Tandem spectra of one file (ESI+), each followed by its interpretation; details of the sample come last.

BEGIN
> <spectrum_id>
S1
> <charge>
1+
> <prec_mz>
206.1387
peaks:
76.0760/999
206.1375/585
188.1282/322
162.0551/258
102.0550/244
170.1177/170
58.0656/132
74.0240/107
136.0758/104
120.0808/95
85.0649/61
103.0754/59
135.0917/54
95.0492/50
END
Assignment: Level 3: C9H19NO4 | [M+H]+ | Dexpanthenol or isomer | CC(C)(CO)C(O)C(=O)NCCCO. Compound class: Lipids and lipid-like molecules / Fatty Acyls. Retention time: 35 s.
Annotated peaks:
  58.0656 C3H8N+
  74.0240 C2H4NO2+
  76.0760 C3H10NO+
  85.0649 C5H9O+
  95.0492 C6H7O+
  102.0550 C4H8NO2+
  103.0754 C5H11O2+
  170.1177 C9H16NO2+ (loss of 2 H2O)
  188.1282 C9H18NO3+ (loss of H2O)
  206.1375 precursor

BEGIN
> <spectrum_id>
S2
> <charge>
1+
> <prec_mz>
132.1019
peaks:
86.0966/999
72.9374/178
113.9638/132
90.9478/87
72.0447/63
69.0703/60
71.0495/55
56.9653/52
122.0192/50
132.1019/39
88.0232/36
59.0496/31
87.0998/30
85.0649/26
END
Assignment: C6H14NO2+; most likely C6H13NO2 as [M+H]+. No structure assigned. Likely class: Carboxylic acids and derivatives. Estimated probability 0.96. Retention time: 39 s.
Ranked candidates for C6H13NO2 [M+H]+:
  Leucine, CC(C)CC(N)C(=O)O: 14%
  Isoleucine, CCC(C)C(N)C(=O)O: 12%
  Norleucine, CCCCC(N)C(=O)O: 5%
  something else: 69%
Annotated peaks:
  69.0703 C5H9+ (loss of CH5NO2)
  71.0495 C4H7O+ (loss of C2H7NO)
  72.0447 C3H6NO+ (loss of C3H8O)
  86.0966 C5H12N+ (loss of CH2O2)
  132.1019 precursor

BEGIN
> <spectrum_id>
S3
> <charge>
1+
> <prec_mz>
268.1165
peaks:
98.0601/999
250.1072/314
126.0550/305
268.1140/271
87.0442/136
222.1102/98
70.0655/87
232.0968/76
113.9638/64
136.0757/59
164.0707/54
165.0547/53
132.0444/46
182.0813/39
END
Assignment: C13H18NO5+; most likely C13H17NO5 as [M+H]+. No structure assigned. Estimated probability 0.92. Retention time: 36 s.
Ranked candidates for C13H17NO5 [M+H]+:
  COc1cc(C(=O)CNCCCC(=O)O)ccc1O (in silico): 12%
  something else: 88%
Annotated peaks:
  70.0655 C4H8N+
  87.0442 C4H7O2+
  98.0601 C5H8NO+
  126.0550 C6H8NO2+
  132.0444 C8H6NO+
  136.0757 C8H10NO+
  164.0707 C9H10NO2+
  165.0547 C9H9O3+
  232.0968 C13H14NO3+ (loss of 2 H2O)
  250.1072 C13H16NO4+ (loss of H2O)

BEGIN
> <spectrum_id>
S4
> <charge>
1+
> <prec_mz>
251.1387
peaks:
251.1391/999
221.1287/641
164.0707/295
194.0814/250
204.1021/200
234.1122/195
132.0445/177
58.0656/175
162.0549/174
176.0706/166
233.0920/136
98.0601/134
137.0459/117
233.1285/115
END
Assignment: Ion formula probably C13H19N2O3+. Estimated probability 0.79. Retention time: 38 s.
Annotated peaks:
  58.0656 C3H8N+
  98.0601 C5H8NO+
  132.0445 C8H6NO+
  162.0549 C9H8NO2+ (loss of C4H11NO)
  164.0707 C9H10NO2+ (loss of C4H9NO)
  176.0706 C10H10NO2+ (loss of C3H9NO)
  194.0814 C10H12NO3+ (loss of C3H7N)
  204.1021 C12H14NO2+ (loss of CH5NO)
  221.1287 C12H17N2O2+ (loss of CH2O)
  233.1285 C13H17N2O2+ (loss of H2O)
  234.1122 C13H16NO3+ (loss of NH3)
  251.1391 precursor

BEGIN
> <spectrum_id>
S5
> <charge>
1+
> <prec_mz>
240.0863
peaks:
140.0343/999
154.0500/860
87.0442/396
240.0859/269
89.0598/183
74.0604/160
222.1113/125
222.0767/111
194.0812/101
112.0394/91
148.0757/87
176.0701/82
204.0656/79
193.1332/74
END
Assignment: C11H14NO5+; most likely C11H13NO5 as [M+H]+. No structure assigned. Estimated probability 0.81. Retention time: 41 s.
Annotated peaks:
  74.0604 C3H8NO+
  87.0442 C4H7O2+
  89.0598 C4H9O2+
  112.0394 C5H6NO2+
  140.0343 C6H6NO3+
  148.0757 C9H10NO+ (loss of C2H4O4)
  154.0500 C7H8NO3+ (loss of C4H6O2)
  176.0701 C10H10NO2+ (loss of CH2O2 + H2O)
  194.0812 C10H12NO3+ (loss of CH2O2)
  204.0656 C11H10NO3+ (loss of 2 H2O)
  222.0767 C11H12NO4+ (loss of H2O)
  240.0859 precursor

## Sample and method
Organism or sample type: Homo sapiens
Instrument: Q Exactive
Preparation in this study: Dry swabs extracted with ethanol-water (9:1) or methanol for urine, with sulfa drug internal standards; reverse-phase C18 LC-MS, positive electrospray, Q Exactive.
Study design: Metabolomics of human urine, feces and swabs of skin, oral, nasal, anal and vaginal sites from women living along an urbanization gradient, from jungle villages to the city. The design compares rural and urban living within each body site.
Extract: ethanol-water (9:1)
Material: feces
Method: C18 positive ESI, Q Exactive
Clinical group: healthy
Study: Amerindians UrbanizationGradient
